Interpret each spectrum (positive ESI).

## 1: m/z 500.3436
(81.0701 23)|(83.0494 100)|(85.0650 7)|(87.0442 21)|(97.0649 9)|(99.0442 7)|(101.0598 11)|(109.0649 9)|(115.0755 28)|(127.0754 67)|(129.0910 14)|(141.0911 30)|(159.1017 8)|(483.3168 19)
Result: Ion C23H50NO10+, likely [M+NH4]+ of C23H46O10; structure open. RT = 6.2 min.
Assigned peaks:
- 81.0701: C6H9+
- 83.0494: C5H7O+
- 85.0650: C5H9O+
- 87.0442: C4H7O2+
- 97.0649: C6H9O+
- 99.0442: C5H7O2+
- 101.0598: C5H9O2+
- 109.0649: C7H9O+
- 115.0755: C6H11O2+
- 127.0754: C7H11O2+
- 129.0910: C7H13O2+
- 141.0911: C8H13O2+
- 159.1017: C8H15O3+
- 483.3168: C23H47O10+ (loss of NH3)

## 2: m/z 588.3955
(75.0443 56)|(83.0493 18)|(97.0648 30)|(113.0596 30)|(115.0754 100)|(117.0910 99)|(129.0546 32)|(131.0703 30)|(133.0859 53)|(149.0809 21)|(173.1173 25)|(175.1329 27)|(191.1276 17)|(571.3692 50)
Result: Ion C27H58NO12+, likely [M+NH4]+ of C27H54O12; structure open. RT = 6.5 min.
Assigned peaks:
- 75.0443: C3H7O2+
- 83.0493: C5H7O+
- 97.0648: C6H9O+
- 113.0596: C6H9O2+
- 115.0754: C6H11O2+
- 117.0910: C6H13O2+
- 129.0546: C6H9O3+
- 131.0703: C6H11O3+
- 133.0859: C6H13O3+
- 149.0809: C6H13O4+
- 173.1173: C9H17O3+
- 175.1329: C9H19O3+
- 191.1276: C9H19O4+
- 571.3692: C27H55O12+ (loss of NH3)

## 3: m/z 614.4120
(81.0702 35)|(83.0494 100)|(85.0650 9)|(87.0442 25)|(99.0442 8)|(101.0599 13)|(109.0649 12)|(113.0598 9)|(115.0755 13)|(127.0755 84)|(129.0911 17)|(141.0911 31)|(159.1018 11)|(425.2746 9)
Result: Ion C29H60NO12+, likely [M+NH4]+ of C29H56O12; structure open. RT = 8.1 min.
Assigned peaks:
- 81.0702: C6H9+
- 83.0494: C5H7O+
- 85.0650: C5H9O+
- 87.0442: C4H7O2+
- 99.0442: C5H7O2+
- 101.0599: C5H9O2+
- 109.0649: C7H9O+
- 113.0598: C6H9O2+
- 115.0755: C6H11O2+
- 127.0755: C7H11O2+
- 129.0911: C7H13O2+
- 141.0911: C8H13O2+
- 159.1018: C8H15O3+
- 425.2746: C20H41O9+

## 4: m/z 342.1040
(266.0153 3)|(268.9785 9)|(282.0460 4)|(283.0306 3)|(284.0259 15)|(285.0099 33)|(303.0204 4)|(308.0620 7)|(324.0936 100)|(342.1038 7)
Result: Not annotated. RT = 7.8 min

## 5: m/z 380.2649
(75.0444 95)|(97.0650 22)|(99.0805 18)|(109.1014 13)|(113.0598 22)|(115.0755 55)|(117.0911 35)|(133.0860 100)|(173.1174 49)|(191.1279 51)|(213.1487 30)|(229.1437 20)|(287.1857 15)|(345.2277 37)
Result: Ion C18H38NO7+, likely [M+NH4]+ of C18H34O7; structure open. RT = 7.4 min.
Assigned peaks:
- 75.0444: C3H7O2+
- 97.0650: C6H9O+
- 99.0805: C6H11O+
- 109.1014: C8H13+
- 113.0598: C6H9O2+
- 115.0755: C6H11O2+
- 117.0911: C6H13O2+
- 133.0860: C6H13O3+
- 173.1174: C9H17O3+
- 191.1279: C9H19O4+
- 287.1857: C15H27O5+ (loss of C3H11NO2)
- 345.2277: C18H33O6+ (loss of H2O + NH3)

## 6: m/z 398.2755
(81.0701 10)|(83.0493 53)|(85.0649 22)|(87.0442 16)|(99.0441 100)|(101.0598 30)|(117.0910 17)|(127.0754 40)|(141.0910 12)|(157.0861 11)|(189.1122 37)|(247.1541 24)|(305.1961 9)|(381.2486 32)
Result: Ion C18H40NO8+, likely [M+NH4]+ of C18H36O8; structure open. RT = 6.1 min.
Assigned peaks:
- 81.0701: C6H9+
- 83.0493: C5H7O+
- 85.0649: C5H9O+
- 87.0442: C4H7O2+
- 99.0441: C5H7O2+
- 101.0598: C5H9O2+
- 117.0910: C6H13O2+
- 127.0754: C7H11O2+
- 141.0910: C8H13O2+
- 157.0861: C8H13O3+
- 189.1122: C9H17O4+
- 305.1961: C15H29O6+ (loss of C3H11NO2)
- 381.2486: C18H37O8+ (loss of NH3)

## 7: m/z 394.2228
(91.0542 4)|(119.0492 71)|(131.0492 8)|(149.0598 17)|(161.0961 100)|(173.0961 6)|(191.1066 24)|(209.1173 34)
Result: The ion is C21H32NO6+. RT = 7.5 min.
Assigned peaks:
- 91.0542: C7H7+
- 119.0492: C8H7O+
- 131.0492: C9H7O+
- 149.0598: C9H9O2+
- 161.0961: C11H13O+
- 173.0961: C12H13O+
- 191.1066: C12H15O2+
- 209.1173: C12H17O3+

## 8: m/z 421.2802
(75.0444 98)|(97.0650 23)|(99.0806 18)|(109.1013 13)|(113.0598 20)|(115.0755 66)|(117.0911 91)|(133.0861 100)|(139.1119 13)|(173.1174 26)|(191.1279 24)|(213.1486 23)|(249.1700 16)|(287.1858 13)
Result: Ion C21H41O8+, likely [M+H]+ of C21H40O8; structure open. RT = 8.1 min.
Assigned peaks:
- 75.0444: C3H7O2+
- 97.0650: C6H9O+
- 99.0806: C6H11O+
- 109.1013: C8H13+
- 113.0598: C6H9O2+
- 115.0755: C6H11O2+
- 117.0911: C6H13O2+
- 133.0861: C6H13O3+
- 139.1119: C9H15O+
- 173.1174: C9H17O3+
- 191.1279: C9H19O4+
- 213.1486: C12H21O3+
- 249.1700: C12H25O5+
- 287.1858: C15H27O5+

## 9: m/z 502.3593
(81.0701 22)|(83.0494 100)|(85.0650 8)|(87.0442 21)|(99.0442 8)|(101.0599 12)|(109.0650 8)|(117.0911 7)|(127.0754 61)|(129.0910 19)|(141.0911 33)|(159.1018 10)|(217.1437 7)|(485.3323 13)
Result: Ion C23H52NO10+, likely [M+NH4]+ of C23H48O10; structure open. RT = 6.0 min.
Assigned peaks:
- 81.0701: C6H9+
- 83.0494: C5H7O+
- 85.0650: C5H9O+
- 87.0442: C4H7O2+
- 99.0442: C5H7O2+
- 101.0599: C5H9O2+
- 109.0650: C7H9O+
- 117.0911: C6H13O2+
- 127.0754: C7H11O2+
- 129.0910: C7H13O2+
- 141.0911: C8H13O2+
- 159.1018: C8H15O3+
- 217.1437: C11H21O4+
- 485.3323: C23H49O10+ (loss of NH3)

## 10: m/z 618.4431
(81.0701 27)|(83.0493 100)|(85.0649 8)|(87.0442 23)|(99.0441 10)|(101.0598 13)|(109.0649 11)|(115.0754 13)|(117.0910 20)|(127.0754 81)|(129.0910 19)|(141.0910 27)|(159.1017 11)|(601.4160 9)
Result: Ion C29H64NO12+, likely [M+NH4]+ of C29H60O12; structure open. RT = 7.4 min.
Assigned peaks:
- 81.0701: C6H9+
- 83.0493: C5H7O+
- 85.0649: C5H9O+
- 87.0442: C4H7O2+
- 99.0441: C5H7O2+
- 101.0598: C5H9O2+
- 109.0649: C7H9O+
- 115.0754: C6H11O2+
- 117.0910: C6H13O2+
- 127.0754: C7H11O2+
- 129.0910: C7H13O2+
- 141.0910: C8H13O2+
- 159.1017: C8H15O3+
- 601.4160: C29H61O12+ (loss of NH3)

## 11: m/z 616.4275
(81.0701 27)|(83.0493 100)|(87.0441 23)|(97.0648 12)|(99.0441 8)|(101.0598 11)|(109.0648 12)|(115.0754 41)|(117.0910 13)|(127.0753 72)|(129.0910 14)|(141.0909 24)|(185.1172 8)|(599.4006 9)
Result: Ion C29H62NO12+, likely [M+NH4]+ of C29H58O12; structure open. RT = 7.5 min.
Assigned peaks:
- 81.0701: C6H9+
- 83.0493: C5H7O+
- 87.0441: C4H7O2+
- 97.0648: C6H9O+
- 99.0441: C5H7O2+
- 101.0598: C5H9O2+
- 109.0648: C7H9O+
- 115.0754: C6H11O2+
- 117.0910: C6H13O2+
- 127.0753: C7H11O2+
- 129.0910: C7H13O2+
- 141.0909: C8H13O2+
- 185.1172: C10H17O3+
- 599.4006: C29H59O12+ (loss of NH3)

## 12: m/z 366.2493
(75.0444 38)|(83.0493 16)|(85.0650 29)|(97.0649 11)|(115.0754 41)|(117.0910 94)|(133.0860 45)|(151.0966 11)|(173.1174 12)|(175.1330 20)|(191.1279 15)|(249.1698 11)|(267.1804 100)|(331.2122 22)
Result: Ion C17H36NO7+, likely [M+NH4]+ of C17H32O7; structure open. RT = 5.9 min.
Assigned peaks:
- 75.0444: C3H7O2+
- 83.0493: C5H7O+
- 85.0650: C5H9O+
- 97.0649: C6H9O+
- 115.0754: C6H11O2+
- 117.0910: C6H13O2+
- 133.0860: C6H13O3+
- 151.0966: C6H15O4+
- 173.1174: C9H17O3+
- 175.1330: C9H19O3+
- 191.1279: C9H19O4+
- 249.1698: C12H25O5+
- 267.1804: C12H27O6+ (loss of C5H9NO)
- 331.2122: C17H31O6+ (loss of H2O + NH3)

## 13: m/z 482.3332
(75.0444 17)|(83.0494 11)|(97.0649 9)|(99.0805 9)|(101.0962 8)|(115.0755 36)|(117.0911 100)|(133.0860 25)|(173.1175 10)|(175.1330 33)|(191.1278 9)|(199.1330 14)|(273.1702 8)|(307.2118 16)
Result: Ion C23H48NO9+, likely [M+NH4]+ of C23H44O9; structure open. RT = 8.1 min.
Assigned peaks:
- 75.0444: C3H7O2+
- 83.0494: C5H7O+
- 97.0649: C6H9O+
- 99.0805: C6H11O+
- 101.0962: C6H13O+
- 115.0755: C6H11O2+
- 117.0911: C6H13O2+
- 133.0860: C6H13O3+
- 173.1175: C9H17O3+
- 175.1330: C9H19O3+
- 191.1278: C9H19O4+
- 199.1330: C11H19O3+
- 307.2118: C15H31O6+

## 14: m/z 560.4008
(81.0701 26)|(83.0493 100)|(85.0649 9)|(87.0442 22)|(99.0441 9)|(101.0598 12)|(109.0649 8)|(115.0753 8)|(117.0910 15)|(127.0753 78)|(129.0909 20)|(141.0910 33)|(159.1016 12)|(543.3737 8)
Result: Ion C26H58NO11+, likely [M+NH4]+ of C26H54O11; structure open. RT = 6.8 min.
Assigned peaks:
- 81.0701: C6H9+
- 83.0493: C5H7O+
- 85.0649: C5H9O+
- 87.0442: C4H7O2+
- 99.0441: C5H7O2+
- 101.0598: C5H9O2+
- 109.0649: C7H9O+
- 115.0753: C6H11O2+
- 117.0910: C6H13O2+
- 127.0753: C7H11O2+
- 129.0909: C7H13O2+
- 141.0910: C8H13O2+
- 159.1016: C8H15O3+
- 543.3737: C26H55O11+ (loss of NH3)

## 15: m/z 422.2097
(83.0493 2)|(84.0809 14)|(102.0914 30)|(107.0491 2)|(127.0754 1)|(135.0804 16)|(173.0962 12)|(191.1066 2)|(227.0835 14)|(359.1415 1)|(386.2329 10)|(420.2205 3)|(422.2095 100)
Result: Ion C23H33ClNO4+, likely [M+H]+ of C23H32ClNO4; structure open. RT = 7.4 min.
Possible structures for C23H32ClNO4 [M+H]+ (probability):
- CN(C)CC(O)COc1ccc(C(C)(C)c2ccc(OCC(O)CCl)cc2)cc1 (in silico): 12%
- CCNCC(O)COc1ccc(C(C)(C)c2ccc(OCC(O)CCl)cc2)cc1 (in silico): 7%
- other: 81%
Assigned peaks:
- 83.0493: C5H7O+
- 84.0809: C5H10N+
- 102.0914: C5H12NO+
- 107.0491: C7H7O+
- 135.0804: C9H11O+
- 173.0962: C12H13O+
- 191.1066: C12H15O2+
- 227.0835: C12H16ClO2+
- 359.1415: C21H24ClO3+ (loss of C2H9NO)
- 386.2329: C23H32NO4+ (loss of HCl)
- 422.2095: C23H33ClNO4+ precursor

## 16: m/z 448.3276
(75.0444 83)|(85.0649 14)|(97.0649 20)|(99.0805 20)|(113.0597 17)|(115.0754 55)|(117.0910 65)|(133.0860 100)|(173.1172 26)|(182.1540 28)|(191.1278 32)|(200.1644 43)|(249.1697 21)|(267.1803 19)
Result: The ion is C23H46NO7+. RT = 8.3 min.
Assigned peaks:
- 75.0444: C3H7O2+
- 85.0649: C5H9O+
- 97.0649: C6H9O+
- 99.0805: C6H11O+
- 113.0597: C6H9O2+
- 115.0754: C6H11O2+
- 117.0910: C6H13O2+
- 133.0860: C6H13O3+
- 173.1172: C9H17O3+
- 182.1540: C11H20NO+
- 191.1278: C9H19O4+
- 200.1644: C11H22NO2+
- 249.1697: C12H25O5+
- 267.1803: C12H27O6+

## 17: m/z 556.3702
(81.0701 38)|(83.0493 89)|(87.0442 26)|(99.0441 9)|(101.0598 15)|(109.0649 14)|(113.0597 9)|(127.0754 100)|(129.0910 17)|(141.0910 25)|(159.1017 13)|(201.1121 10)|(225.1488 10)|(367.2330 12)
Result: Ion C26H54NO11+, likely [M+NH4]+ of C26H50O11; structure open. RT = 7.6 min.
Assigned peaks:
- 81.0701: C6H9+
- 83.0493: C5H7O+
- 87.0442: C4H7O2+
- 99.0441: C5H7O2+
- 101.0598: C5H9O2+
- 109.0649: C7H9O+
- 113.0597: C6H9O2+
- 127.0754: C7H11O2+
- 129.0910: C7H13O2+
- 141.0910: C8H13O2+
- 159.1017: C8H15O3+
- 201.1121: C10H17O4+
- 225.1488: C13H21O3+
- 367.2330: C17H35O8+

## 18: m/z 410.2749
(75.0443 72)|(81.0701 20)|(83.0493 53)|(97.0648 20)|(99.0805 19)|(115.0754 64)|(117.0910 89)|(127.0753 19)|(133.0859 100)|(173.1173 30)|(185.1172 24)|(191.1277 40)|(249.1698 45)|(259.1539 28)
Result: Ion C19H40NO8+, likely [M+NH4]+ of C19H36O8; structure open. RT = 6.8 min.
Assigned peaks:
- 75.0443: C3H7O2+
- 81.0701: C6H9+
- 83.0493: C5H7O+
- 97.0648: C6H9O+
- 99.0805: C6H11O+
- 115.0754: C6H11O2+
- 117.0910: C6H13O2+
- 127.0753: C7H11O2+
- 133.0859: C6H13O3+
- 173.1173: C9H17O3+
- 185.1172: C10H17O3+
- 191.1277: C9H19O4+
- 249.1698: C12H25O5+

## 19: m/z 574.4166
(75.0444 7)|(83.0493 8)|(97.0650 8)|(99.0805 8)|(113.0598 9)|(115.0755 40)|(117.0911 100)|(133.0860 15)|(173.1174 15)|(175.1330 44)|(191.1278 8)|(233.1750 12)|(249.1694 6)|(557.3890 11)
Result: Ion C27H60NO11+, likely [M+NH4]+ of C27H56O11; structure open. RT = 7.3 min.
Assigned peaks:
- 75.0444: C3H7O2+
- 83.0493: C5H7O+
- 97.0650: C6H9O+
- 99.0805: C6H11O+
- 113.0598: C6H9O2+
- 115.0755: C6H11O2+
- 117.0911: C6H13O2+
- 133.0860: C6H13O3+
- 173.1174: C9H17O3+
- 175.1330: C9H19O3+
- 191.1278: C9H19O4+
- 233.1750: C12H25O4+
- 249.1694: C12H25O5+
- 557.3890: C27H57O11+ (loss of NH3)

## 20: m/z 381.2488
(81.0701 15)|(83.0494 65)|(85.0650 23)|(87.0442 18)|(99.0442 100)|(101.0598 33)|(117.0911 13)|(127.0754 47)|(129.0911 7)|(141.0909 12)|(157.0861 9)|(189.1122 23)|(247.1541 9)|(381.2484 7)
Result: Ion C18H37O8+, likely [M+H]+ of C18H36O8; structure open. RT = 6.1 min.
Assigned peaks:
- 81.0701: C6H9+
- 83.0494: C5H7O+
- 85.0650: C5H9O+
- 87.0442: C4H7O2+
- 99.0442: C5H7O2+
- 101.0598: C5H9O2+
- 117.0911: C6H13O2+
- 127.0754: C7H11O2+
- 129.0911: C7H13O2+
- 141.0909: C8H13O2+
- 157.0861: C8H13O3+
- 189.1122: C9H17O4+
- 247.1541: C12H23O5+
- 381.2484: C18H37O8+ precursor

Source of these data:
Source given for the study: environmental samples
MS platform: Q Exactive
Preparation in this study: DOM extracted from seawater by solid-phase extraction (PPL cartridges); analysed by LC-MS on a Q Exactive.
Method: Q Exactive LC-MS
Material: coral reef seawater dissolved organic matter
Extract: solid-phase extraction (PPL)
Setting: coral reef
Study: DOM - Curacao Coral Reef
Keywords: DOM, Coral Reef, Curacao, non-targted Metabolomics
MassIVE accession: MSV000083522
